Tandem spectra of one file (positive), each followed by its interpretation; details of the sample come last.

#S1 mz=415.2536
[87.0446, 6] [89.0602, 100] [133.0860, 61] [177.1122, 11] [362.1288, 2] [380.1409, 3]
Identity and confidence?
C18H38O10, [M+H]+: Nonaethylene glycol or an isomer (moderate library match). OCCOCCOCCOCCOCCOCCOCCOCCOCCO. Compound class: Organic oxygen compounds / Organooxygen compounds. RT = 3.9 min.
Annotated peaks: m/z 177.1122 C8H17O4+; m/z 133.0860 C6H13O3+; m/z 89.0602 C4H9O2+; m/z 87.0446 C4H7O2+

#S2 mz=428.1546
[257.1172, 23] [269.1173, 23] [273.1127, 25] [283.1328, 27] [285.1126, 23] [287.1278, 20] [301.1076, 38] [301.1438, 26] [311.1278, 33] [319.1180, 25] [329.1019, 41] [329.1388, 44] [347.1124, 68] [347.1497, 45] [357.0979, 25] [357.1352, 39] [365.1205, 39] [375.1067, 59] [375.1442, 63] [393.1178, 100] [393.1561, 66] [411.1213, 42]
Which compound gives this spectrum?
Ion C19H26NO10+, likely [M+NH4]+ of C19H22O10; structure open. RT = 3.6 min.
Annotated peaks: m/z 393.1178 C19H21O9+; m/z 357.0979 C19H17O7+; m/z 347.1124 C18H19O7+; m/z 329.1019 C18H17O6+; m/z 319.1180 C17H19O6+; m/z 301.1438 C18H21O4+; m/z 301.1076 C17H17O5+; m/z 287.1278 C17H19O4+; m/z 285.1126 C17H17O4+; m/z 283.1328 C18H19O3+; m/z 273.1127 C16H17O4+; m/z 269.1173 C17H17O3+; m/z 257.1172 C16H17O3+

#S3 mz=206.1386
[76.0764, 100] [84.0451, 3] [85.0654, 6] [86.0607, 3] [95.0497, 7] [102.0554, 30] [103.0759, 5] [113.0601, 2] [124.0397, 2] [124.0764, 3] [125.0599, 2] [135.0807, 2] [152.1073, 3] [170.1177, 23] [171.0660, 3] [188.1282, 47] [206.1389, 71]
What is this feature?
[M+H]+, C9H19NO4, CC(C)(CO)C(O)C(=O)NCCCO, Dexpanthenol [level 2] Stereochemistry is not determined. RT = 1.8 min.
Annotated peaks: m/z 206.1389 C9H20NO4+ precursor; m/z 188.1282 C9H18NO3+; m/z 170.1177 C9H16NO2+; m/z 152.1073 C9H14NO+; m/z 124.0764 C7H10NO+; m/z 113.0601 C6H9O2+; m/z 103.0759 C5H11O2+ (piece *C(O)C(C)(C)CO); m/z 102.0554 C4H8NO2+ (piece *C(=O)NCCCO); m/z 95.0497 C6H7O+; m/z 86.0607 C4H8NO+; m/z 85.0654 C5H9O+; m/z 84.0451 C4H6NO+; m/z 76.0764 C3H10NO+

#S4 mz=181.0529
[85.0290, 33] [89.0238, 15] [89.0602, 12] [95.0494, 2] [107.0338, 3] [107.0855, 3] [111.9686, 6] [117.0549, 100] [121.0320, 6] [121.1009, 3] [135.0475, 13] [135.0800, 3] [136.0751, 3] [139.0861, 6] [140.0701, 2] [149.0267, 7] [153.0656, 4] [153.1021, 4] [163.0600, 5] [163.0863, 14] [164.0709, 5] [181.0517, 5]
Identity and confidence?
Ion C6H13O4S+, likely [M+H]+ of C6H12O4S; structure open. RT = 1.0 min.
Annotated peaks: m/z 181.0517 C6H13O4S+ precursor; m/z 149.0267 C5H9O3S+; m/z 135.0475 C5H11O2S+; m/z 121.0320 C4H9O2S+; m/z 117.0549 C5H9O3+; m/z 89.0602 C4H9O2+; m/z 89.0238 C3H5O3+; m/z 85.0290 C4H5O2+

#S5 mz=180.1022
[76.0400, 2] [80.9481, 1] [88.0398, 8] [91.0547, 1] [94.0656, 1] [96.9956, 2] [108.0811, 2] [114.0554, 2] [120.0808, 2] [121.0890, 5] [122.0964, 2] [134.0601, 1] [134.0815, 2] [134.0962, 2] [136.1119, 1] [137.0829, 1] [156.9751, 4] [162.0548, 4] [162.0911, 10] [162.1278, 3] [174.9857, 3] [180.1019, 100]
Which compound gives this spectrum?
The ion is C10H14NO2+. RT = 0.6 min.
Annotated peaks: m/z 180.1019 C10H14NO2+ precursor; m/z 162.0911 C10H12NO+; m/z 136.1119 C9H14N+; m/z 134.0962 C9H12N+; m/z 134.0601 C8H8NO+; m/z 122.0964 C8H12N+; m/z 121.0890 C8H11N+•; m/z 120.0808 C8H10N+; m/z 114.0554 C5H8NO2+; m/z 108.0811 C7H10N+; m/z 94.0656 C6H8N+; m/z 91.0547 C7H7+; m/z 88.0398 C3H6NO2+; m/z 76.0400 C2H6NO2+

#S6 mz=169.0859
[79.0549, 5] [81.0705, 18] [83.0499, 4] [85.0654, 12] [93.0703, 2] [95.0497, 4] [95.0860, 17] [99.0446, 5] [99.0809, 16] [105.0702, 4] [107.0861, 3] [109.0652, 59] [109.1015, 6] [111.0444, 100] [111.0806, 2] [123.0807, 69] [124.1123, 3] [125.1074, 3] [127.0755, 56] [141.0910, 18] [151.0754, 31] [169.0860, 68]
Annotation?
The ion is C9H13O3+. RT = 3.6 min.
Annotated peaks: m/z 169.0860 C9H13O3+ precursor; m/z 151.0754 C9H11O2+; m/z 141.0910 C8H13O2+; m/z 127.0755 C7H11O2+; m/z 123.0807 C8H11O+; m/z 111.0444 C6H7O2+; m/z 109.0652 C7H9O+; m/z 99.0809 C6H11O+; m/z 99.0446 C5H7O2+; m/z 95.0860 C7H11+; m/z 95.0497 C6H7O+; m/z 85.0654 C5H9O+; m/z 81.0705 C6H9+; m/z 79.0549 C6H7+
Chance of each structure for C9H12O3 [M+H]+: 3-methyl-2-(3-oxobutyl)-2H-furan-5-one, CC(=O)CCC1OC(=O)C=C1C (0.16); Epoxyoxophorone, CC1(C)CC(=O)C2OC2(C)C1=O (0.04); 2-(3-oxobutyl)cyclopentane-1,3-dione, CC(=O)CCC1C(=O)CCC1=O (0.03); CC(=O)CCC1=C(C)COC1=O (in silico) (0.03); something else (0.74)

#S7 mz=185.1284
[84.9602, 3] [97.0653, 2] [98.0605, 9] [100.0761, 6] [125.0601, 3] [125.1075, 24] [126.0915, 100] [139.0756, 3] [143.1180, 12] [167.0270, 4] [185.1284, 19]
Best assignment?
The ion is C9H17N2O2+. Class: Pyrrolidines. RT = 2.2 min.
Annotated peaks: m/z 185.1284 C9H17N2O2+ precursor; m/z 143.1180 C7H15N2O+; m/z 126.0915 C7H12NO+; m/z 125.1075 C7H13N2+; m/z 100.0761 C5H10NO+; m/z 98.0605 C5H8NO+

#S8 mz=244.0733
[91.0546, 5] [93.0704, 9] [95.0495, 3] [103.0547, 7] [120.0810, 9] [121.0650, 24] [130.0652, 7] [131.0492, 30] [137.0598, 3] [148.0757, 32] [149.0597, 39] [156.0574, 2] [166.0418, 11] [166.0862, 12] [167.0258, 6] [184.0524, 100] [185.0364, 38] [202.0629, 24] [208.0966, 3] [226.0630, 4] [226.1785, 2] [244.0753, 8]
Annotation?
The ion is C11H15ClNO3+. RT = 3.3 min.
Annotated peaks: m/z 244.0753 C11H15ClNO3+ precursor; m/z 226.0630 C11H13ClNO2+; m/z 202.0629 C9H13ClNO2+; m/z 185.0364 C9H10ClO2+; m/z 184.0524 C9H11ClNO+; m/z 167.0258 C9H8ClO+; m/z 166.0862 C9H12NO2+; m/z 166.0418 C9H9ClN+; m/z 149.0597 C9H9O2+; m/z 148.0757 C9H10NO+; m/z 131.0492 C9H7O+; m/z 130.0652 C9H8N+; m/z 121.0650 C8H9O+; m/z 120.0810 C8H10N+; m/z 103.0547 C8H7+; m/z 93.0704 C7H9+; m/z 91.0546 C7H7+

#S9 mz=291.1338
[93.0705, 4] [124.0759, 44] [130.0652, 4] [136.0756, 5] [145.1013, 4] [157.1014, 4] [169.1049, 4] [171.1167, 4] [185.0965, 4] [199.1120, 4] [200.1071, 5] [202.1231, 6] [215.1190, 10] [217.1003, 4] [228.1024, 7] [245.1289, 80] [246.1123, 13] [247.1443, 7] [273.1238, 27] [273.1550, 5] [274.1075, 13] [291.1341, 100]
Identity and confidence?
The ion is C15H19N2O4+. RT = 4.0 min.
Annotated peaks: m/z 291.1341 C15H19N2O4+ precursor; m/z 274.1075 C15H16NO4+; m/z 273.1238 C15H17N2O3+; m/z 247.1443 C14H19N2O2+; m/z 246.1123 C14H16NO3+; m/z 245.1289 C14H17N2O2+; m/z 228.1024 C14H14NO2+; m/z 215.1190 C13H15N2O+; m/z 202.1231 C13H16NO+; m/z 200.1071 C13H14NO+; m/z 199.1120 C14H15O+; m/z 185.0965 C13H13O+; m/z 171.1167 C13H15+; m/z 157.1014 C12H13+; m/z 145.1013 C11H13+; m/z 136.0756 C8H10NO+; m/z 130.0652 C9H8N+; m/z 124.0759 C7H10NO+; m/z 93.0705 C7H9+

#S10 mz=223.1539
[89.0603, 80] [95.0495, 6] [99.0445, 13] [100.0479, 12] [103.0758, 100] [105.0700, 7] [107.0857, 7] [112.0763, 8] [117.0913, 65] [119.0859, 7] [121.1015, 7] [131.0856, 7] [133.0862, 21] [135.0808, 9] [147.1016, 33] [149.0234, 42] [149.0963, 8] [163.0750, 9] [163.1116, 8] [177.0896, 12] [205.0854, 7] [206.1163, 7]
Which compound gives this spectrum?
Ion C10H23O5+, likely [M+H]+ of C10H22O5; structure open. RT = 3.5 min.
Annotated peaks: m/z 147.1016 C7H15O3+; m/z 135.0808 C9H11O+; m/z 133.0862 C6H13O3+; m/z 121.1015 C9H13+; m/z 119.0859 C9H11+; m/z 117.0913 C6H13O2+; m/z 107.0857 C8H11+; m/z 105.0700 C8H9+; m/z 103.0758 C5H11O2+; m/z 99.0445 C5H7O2+; m/z 95.0495 C6H7O+; m/z 89.0603 C4H9O2+
Chance of each structure for C10H22O5 [M+H]+: Tetraglyme, COCCOCCOCCOCCOC (0.06); 3,6,9,12-Tetraoxatetradecan-1-ol, CCOCCOCCOCCOCCO (0.04); something else (0.90)

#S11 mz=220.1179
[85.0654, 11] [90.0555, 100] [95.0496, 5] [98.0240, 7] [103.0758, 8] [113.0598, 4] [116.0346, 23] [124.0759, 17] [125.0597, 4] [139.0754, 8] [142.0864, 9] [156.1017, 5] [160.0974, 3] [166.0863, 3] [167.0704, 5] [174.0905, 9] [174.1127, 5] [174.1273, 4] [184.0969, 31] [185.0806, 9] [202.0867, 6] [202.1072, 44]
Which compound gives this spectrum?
The ion is C9H18NO5+. RT = 1.8 min.
Annotated peaks: m/z 202.1072 C9H16NO4+; m/z 185.0806 C9H13O4+; m/z 184.0969 C9H14NO3+; m/z 174.1127 C8H16NO3+; m/z 167.0704 C9H11O3+; m/z 156.1017 C8H14NO2+; m/z 142.0864 C7H12NO2+; m/z 139.0754 C8H11O2+; m/z 124.0759 C7H10NO+; m/z 116.0346 C4H6NO3+; m/z 103.0758 C5H11O2+; m/z 98.0240 C4H4NO2+; m/z 95.0496 C6H7O+; m/z 90.0555 C3H8NO2+; m/z 85.0654 C5H9O+

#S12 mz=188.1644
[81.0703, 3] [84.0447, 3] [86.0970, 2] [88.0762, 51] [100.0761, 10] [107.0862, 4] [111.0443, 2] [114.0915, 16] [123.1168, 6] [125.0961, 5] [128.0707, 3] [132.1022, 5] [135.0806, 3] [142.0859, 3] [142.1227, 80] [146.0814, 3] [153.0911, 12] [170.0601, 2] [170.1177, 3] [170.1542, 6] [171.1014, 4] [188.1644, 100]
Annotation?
Ion C10H22NO2+, likely [M+H]+ of C10H21NO2; structure open. RT = 3.3 min.
Annotated peaks: m/z 188.1644 C10H22NO2+ precursor; m/z 170.1542 C10H20NO+; m/z 142.1227 C8H16NO+; m/z 132.1022 C6H14NO2+; m/z 125.0961 C8H13O+; m/z 123.1168 C9H15+; m/z 114.0915 C6H12NO+; m/z 107.0862 C8H11+; m/z 100.0761 C5H10NO+; m/z 88.0762 C4H10NO+

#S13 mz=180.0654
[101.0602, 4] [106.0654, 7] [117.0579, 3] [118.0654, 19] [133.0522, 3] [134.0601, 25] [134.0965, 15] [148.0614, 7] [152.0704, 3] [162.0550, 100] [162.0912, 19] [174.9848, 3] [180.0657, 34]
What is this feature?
Ion C9H10NO3+, likely [M+H]+ of C9H9NO3; structure open. RT = 1.2 min.
Annotated peaks: m/z 180.0657 C9H10NO3+ precursor; m/z 162.0550 C9H8NO2+; m/z 134.0601 C8H8NO+; m/z 118.0654 C8H8N+; m/z 106.0654 C7H8N+

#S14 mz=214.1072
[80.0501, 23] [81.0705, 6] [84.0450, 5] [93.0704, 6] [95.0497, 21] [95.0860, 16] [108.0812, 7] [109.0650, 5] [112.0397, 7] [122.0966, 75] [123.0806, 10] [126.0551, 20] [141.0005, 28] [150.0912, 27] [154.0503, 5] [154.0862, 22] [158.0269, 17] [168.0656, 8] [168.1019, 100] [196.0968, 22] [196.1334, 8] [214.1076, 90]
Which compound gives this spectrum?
Level 3: C10H15NO4 | [M+H]+ | kainic acid or isomer | C=C(C)C1CNC(C(=O)O)C1CC(=O)O. RT = 1.5 min.
Annotated peaks: m/z 214.1076 C10H16NO4+ precursor; m/z 196.0968 C10H14NO3+; m/z 168.1019 C9H14NO2+; m/z 154.0862 C8H12NO2+; m/z 150.0912 C9H12NO+; m/z 126.0551 C6H8NO2+; m/z 123.0806 C8H11O+; m/z 122.0966 C8H12N+; m/z 112.0397 C5H6NO2+; m/z 109.0650 C7H9O+; m/z 108.0812 C7H10N+; m/z 95.0860 C7H11+; m/z 93.0704 C7H9+; m/z 84.0450 C4H6NO+; m/z 81.0705 C6H9+; m/z 80.0501 C5H6N+

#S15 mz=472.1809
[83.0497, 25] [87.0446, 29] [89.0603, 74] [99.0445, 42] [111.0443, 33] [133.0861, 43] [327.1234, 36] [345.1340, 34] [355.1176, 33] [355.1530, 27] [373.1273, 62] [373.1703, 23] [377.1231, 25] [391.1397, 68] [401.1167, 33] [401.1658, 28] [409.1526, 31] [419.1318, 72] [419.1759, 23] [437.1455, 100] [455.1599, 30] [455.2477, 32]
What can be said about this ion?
Ion C21H30NO11+, likely [M+NH4]+ of C21H26O11; structure open. RT = 3.7 min.
Annotated peaks: m/z 437.1455 C21H25O10+; m/z 391.1397 C20H23O8+; m/z 377.1231 C19H21O8+; m/z 355.1176 C20H19O6+; m/z 345.1340 C19H21O6+; m/z 327.1234 C19H19O5+; m/z 133.0861 C6H13O3+; m/z 111.0443 C6H7O2+; m/z 99.0445 C5H7O2+; m/z 89.0603 C4H9O2+; m/z 87.0446 C4H7O2+; m/z 83.0497 C5H7O+

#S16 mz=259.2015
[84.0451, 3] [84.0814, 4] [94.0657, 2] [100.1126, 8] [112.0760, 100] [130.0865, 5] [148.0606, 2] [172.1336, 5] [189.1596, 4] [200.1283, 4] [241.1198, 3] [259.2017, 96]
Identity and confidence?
The ion is C13H27N2O3+. RT = 1.2 min.
Annotated peaks: m/z 259.2017 C13H27N2O3+ precursor; m/z 172.1336 C9H18NO2+; m/z 130.0865 C6H12NO2+; m/z 112.0760 C6H10NO+; m/z 100.1126 C6H14N+; m/z 84.0814 C5H10N+

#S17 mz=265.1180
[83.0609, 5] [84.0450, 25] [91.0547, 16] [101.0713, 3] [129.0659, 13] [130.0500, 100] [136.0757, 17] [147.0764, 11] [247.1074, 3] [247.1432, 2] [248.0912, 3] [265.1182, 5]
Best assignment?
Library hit: Phenylacetylglutamine; C13H16N2O4; [M+H]+; N=C(O)CCC(N=C(O)Cc1ccccc1)C(=O)O. Stereochemistry is not determined. Belongs to Organic acids and derivatives / Carboxylic acids and derivatives. RT = 3.3 min.
Annotated peaks: m/z 265.1182 C13H17N2O4+ precursor; m/z 248.0912 C13H14NO4+; m/z 247.1074 C13H15N2O3+; m/z 147.0764 C5H11N2O3+; m/z 136.0757 C8H10NO+ (piece *N=C(O)Cc1ccccc1); m/z 130.0500 C5H8NO3+ (piece *C(CCC(=N)O)C(=O)O); m/z 129.0659 C5H9N2O2+; m/z 101.0713 C4H9N2O+; m/z 91.0547 C7H7+ benzyl/tropylium; m/z 84.0450 C4H6NO+; m/z 83.0609 C4H7N2+

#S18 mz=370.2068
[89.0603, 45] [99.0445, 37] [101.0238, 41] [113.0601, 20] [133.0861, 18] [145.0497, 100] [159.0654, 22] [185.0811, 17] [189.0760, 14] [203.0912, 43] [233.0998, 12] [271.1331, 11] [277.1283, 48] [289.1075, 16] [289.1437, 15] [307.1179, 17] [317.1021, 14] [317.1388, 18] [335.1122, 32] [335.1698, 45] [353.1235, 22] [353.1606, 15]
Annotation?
Ion C15H32NO9+, likely [M+NH4]+ of C15H28O9; structure open. RT = 4.0 min.
Annotated peaks: m/z 335.1698 C15H27O8+; m/z 277.1283 C12H21O7+; m/z 203.0912 C9H15O5+; m/z 189.0760 C8H13O5+; m/z 185.0811 C9H13O4+; m/z 159.0654 C7H11O4+; m/z 145.0497 C6H9O4+; m/z 133.0861 C6H13O3+; m/z 113.0601 C6H9O2+; m/z 101.0238 C4H5O3+; m/z 99.0445 C5H7O2+; m/z 89.0603 C4H9O2+

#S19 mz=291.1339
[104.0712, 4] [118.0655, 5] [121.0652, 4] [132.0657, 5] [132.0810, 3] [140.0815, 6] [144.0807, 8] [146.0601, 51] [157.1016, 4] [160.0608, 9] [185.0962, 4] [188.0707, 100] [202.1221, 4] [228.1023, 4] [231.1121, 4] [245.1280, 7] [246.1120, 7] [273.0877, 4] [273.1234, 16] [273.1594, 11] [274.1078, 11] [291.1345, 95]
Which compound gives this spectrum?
The ion is C15H19N2O4+. RT = 3.2 min.
Annotated peaks: m/z 291.1345 C15H19N2O4+ precursor; m/z 274.1078 C15H16NO4+; m/z 273.1234 C15H17N2O3+; m/z 246.1120 C14H16NO3+; m/z 245.1280 C14H17N2O2+; m/z 228.1023 C14H14NO2+; m/z 202.1221 C13H16NO+; m/z 188.0707 C11H10NO2+; m/z 160.0608 C6H10NO4+; m/z 146.0601 C9H8NO+; m/z 144.0807 C10H10N+; m/z 132.0657 C5H10NO3+; m/z 118.0655 C8H8N+

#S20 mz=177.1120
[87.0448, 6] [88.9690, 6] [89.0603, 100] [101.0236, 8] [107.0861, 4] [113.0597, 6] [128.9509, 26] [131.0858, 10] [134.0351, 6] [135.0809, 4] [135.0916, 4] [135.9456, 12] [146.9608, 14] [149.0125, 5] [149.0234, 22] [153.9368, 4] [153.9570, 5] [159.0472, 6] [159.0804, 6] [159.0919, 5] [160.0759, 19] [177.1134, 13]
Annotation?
The ion is C8H17O4+. RT = 1.7 min.
Annotated peaks: m/z 177.1134 C8H17O4+ precursor; m/z 113.0597 C6H9O2+; m/z 89.0603 C4H9O2+; m/z 87.0448 C4H7O2+

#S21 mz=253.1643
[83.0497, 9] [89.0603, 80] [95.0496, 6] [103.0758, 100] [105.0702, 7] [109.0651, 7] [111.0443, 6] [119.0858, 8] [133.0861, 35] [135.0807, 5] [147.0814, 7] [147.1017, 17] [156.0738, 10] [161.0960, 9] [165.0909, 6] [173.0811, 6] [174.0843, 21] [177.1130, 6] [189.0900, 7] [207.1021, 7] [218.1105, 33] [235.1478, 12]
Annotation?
Ion C11H25O6+, likely [M+H]+ of C11H24O6; structure open. Class: Organooxygen compounds. RT = 3.3 min.
Annotated peaks: m/z 177.1130 C8H17O4+; m/z 173.0811 C8H13O4+; m/z 165.0909 C10H13O2+; m/z 147.1017 C7H15O3+; m/z 135.0807 C9H11O+; m/z 133.0861 C6H13O3+; m/z 119.0858 C9H11+; m/z 111.0443 C6H7O2+; m/z 109.0651 C7H9O+; m/z 105.0702 C8H9+; m/z 103.0758 C5H11O2+; m/z 95.0496 C6H7O+; m/z 89.0603 C4H9O2+; m/z 83.0497 C5H7O+
Chance of each structure for C11H24O6 [M+H]+: 2,5,8,11,14-Pentaoxahexadecan-16-ol, COCCOCCOCCOCCOCCO (0.16); something else (0.84)

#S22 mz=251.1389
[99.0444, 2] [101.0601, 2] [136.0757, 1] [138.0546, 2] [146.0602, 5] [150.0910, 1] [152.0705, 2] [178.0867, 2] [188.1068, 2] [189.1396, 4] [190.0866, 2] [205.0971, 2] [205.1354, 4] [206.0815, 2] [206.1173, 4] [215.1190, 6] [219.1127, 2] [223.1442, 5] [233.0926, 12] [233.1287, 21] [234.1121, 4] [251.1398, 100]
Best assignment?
The ion is C13H19N2O3+. RT = 2.2 min.
Annotated peaks: m/z 251.1398 C13H19N2O3+ precursor; m/z 234.1121 C13H16NO3+; m/z 233.1287 C13H17N2O2+; m/z 223.1442 C12H19N2O2+; m/z 219.1127 C12H15N2O2+; m/z 215.1190 C13H15N2O+; m/z 206.1173 C12H16NO2+; m/z 206.0815 C11H12NO3+; m/z 205.0971 C11H13N2O2+; m/z 190.0866 C11H12NO2+; m/z 189.1396 C12H17N2+; m/z 188.1068 C12H14NO+; m/z 178.0867 C10H12NO2+; m/z 152.0705 C8H10NO2+; m/z 150.0910 C9H12NO+; m/z 146.0602 C9H8NO+; m/z 138.0546 C7H8NO2+; m/z 136.0757 C8H10NO+; m/z 101.0601 C5H9O2+; m/z 99.0444 C5H7O2+

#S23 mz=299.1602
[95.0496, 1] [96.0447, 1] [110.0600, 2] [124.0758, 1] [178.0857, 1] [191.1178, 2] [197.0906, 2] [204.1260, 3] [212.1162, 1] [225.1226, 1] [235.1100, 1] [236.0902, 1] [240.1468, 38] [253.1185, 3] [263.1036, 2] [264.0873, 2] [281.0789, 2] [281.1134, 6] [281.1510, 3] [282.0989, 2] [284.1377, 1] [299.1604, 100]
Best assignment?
Ion C14H23N2O5+, likely [M+H]+ of C14H22N2O5; structure open. RT = 1.0 min.
Annotated peaks: m/z 299.1604 C14H23N2O5+ precursor; m/z 281.1510 C14H21N2O4+; m/z 253.1185 C12H17N2O4+; m/z 240.1468 C12H20N2O3+•; m/z 191.1178 C11H15N2O+; m/z 110.0600 C6H8NO+

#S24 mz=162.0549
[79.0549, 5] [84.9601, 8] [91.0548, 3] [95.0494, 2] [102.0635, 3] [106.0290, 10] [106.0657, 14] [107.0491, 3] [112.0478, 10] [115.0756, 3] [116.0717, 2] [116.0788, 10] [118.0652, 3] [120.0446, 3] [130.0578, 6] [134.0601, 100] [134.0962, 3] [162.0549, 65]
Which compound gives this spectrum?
Ion C9H8NO2+, likely [M+H]+ of C9H7NO2; structure open. RT = 3.9 min.
Annotated peaks: m/z 162.0549 C9H8NO2+ precursor; m/z 134.0601 C8H8NO+; m/z 106.0657 C7H8N+; m/z 106.0290 C6H4NO+; m/z 79.0549 C6H7+

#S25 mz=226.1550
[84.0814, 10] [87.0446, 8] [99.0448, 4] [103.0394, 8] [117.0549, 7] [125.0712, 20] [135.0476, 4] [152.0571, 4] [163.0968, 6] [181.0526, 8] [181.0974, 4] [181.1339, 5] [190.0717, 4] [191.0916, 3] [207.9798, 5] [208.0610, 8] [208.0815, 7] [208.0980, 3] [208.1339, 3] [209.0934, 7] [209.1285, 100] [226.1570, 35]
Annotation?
The ion is C11H20N3O2+. RT = 0.9 min.
Annotated peaks: m/z 226.1570 C11H20N3O2+ precursor; m/z 209.1285 C11H17N2O2+; m/z 181.1339 C10H17N2O+; m/z 125.0712 C6H9N2O+; m/z 87.0446 C4H7O2+; m/z 84.0814 C5H10N+

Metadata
Source given for the study: environmental samples
Acquired on: Q Exactive
Material: seawater dissolved organic matter
Extract: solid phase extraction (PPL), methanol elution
Depth (m): 10
Setting: nearshore
Method: C18 reverse phase, Q Exactive
Study: DOM samples from Aruba 2019
Tags: dissolved organic matter
